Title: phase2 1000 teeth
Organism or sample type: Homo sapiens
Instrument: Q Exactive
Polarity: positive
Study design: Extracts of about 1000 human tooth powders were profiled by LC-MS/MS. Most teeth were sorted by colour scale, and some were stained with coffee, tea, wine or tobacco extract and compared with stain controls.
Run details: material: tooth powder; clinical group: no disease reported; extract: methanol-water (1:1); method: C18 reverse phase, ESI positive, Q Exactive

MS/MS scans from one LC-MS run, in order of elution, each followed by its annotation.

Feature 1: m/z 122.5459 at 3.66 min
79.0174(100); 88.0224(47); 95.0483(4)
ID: Not annotated.

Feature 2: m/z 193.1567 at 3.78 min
193.1570(100) "C13H21O+ (precursor)"; 175.1465(96) "C13H19+ (H2O lost)"; 95.0847(47) "C7H11+ (C6H10O lost)"; 133.0999(38) "C10H13+ (C3H8O lost)"; 119.0845(36) "C9H11+ (C4H10O lost)"; 81.0693(33) "C6H9+"; 93.0690(24) "C7H9+"; 109.1003(23) "C8H13+ (C5H8O lost)"; 147.1156(23) "C11H15+ (C2H6O lost)"; 107.0845(21) "C8H11+ (C5H10O lost)"
ID: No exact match. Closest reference: 12-Hydroxy lauric acid, O=C(O)CCCCCCCCCCCO ([M+H-2H2O]+ 181.1587), shifted by +12.0000 (+C). That gives C13H21O+. The formula is firmer than the structure.

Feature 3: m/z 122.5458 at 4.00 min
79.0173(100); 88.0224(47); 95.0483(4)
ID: Unassigned.

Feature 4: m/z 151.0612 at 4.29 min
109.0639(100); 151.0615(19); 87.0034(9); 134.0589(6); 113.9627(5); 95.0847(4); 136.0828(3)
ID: No annotation.

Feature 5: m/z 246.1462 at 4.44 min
111.0431(100) "C6H7O2+"; 94.0643(31) "C6H8N+"; 204.1001(23) "C12H14NO2+ (C3H6 lost)"; 146.0587(23) "C9H8NO+"; 246.1465(23) "C15H20NO2+ (precursor)"; 186.0896(22) "C12H12NO+ (C3H8O lost)"; 158.0950(9) "C11H12N+ (C4H8O2 lost)"; 214.1206(4)
ID: Composition C15H20NO2+; not identified further.

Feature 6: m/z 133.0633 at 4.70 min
133.0637(100) "C9H9O+ (precursor)"; 105.0689(55) "C8H9+ (CO lost)"; 123.0793(21); 79.0537(16) "C6H7+ (C3H2O lost)"; 103.0534(6) "C8H7+ (CH2O lost)"; 89.0013(5); 88.0208(5); 98.0065(3); 87.0991(2)
ID: Composition C9H9O+; not identified further.

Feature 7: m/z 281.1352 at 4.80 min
133.0635(100) "C9H9O+"; 95.0846(16) "C7H11+"; 81.0693(15) "C6H9+"; 107.0845(13) "C8H11+"; 109.1002(13) "C8H13+"; 97.1003(10) "C7H13+"; 83.0849(10) "C6H11+"; 123.1157(9) "C9H15+"; 121.1002(7) "C9H13+"; 133.0997(7) "C10H13+"
ID: Composition C15H21O5+; not identified further.

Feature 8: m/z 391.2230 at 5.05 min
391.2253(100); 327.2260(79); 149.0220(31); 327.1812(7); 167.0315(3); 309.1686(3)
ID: No annotation.

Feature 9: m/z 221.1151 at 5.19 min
165.0531(100) "C9H9O3+ (C4H8 lost)"; 221.1152(88) "C13H17O3+ (precursor)"; 179.1050(81) "C11H15O2+ (C2H2O lost)"; 161.0947(67) "C11H13O+ (C2H4O2 lost)"; 175.1101(17) "C12H15O+ (CH2O2 lost)"; 137.0584(16) "C8H9O2+ (C5H8O lost)"; 203.1046(15) "C13H15O2+ (H2O lost)"; 193.1206(5) "C12H17O2+ (CO lost)"; 133.1000(4); 90.9758(4)
ID: Composition C13H17O3+; not identified further.
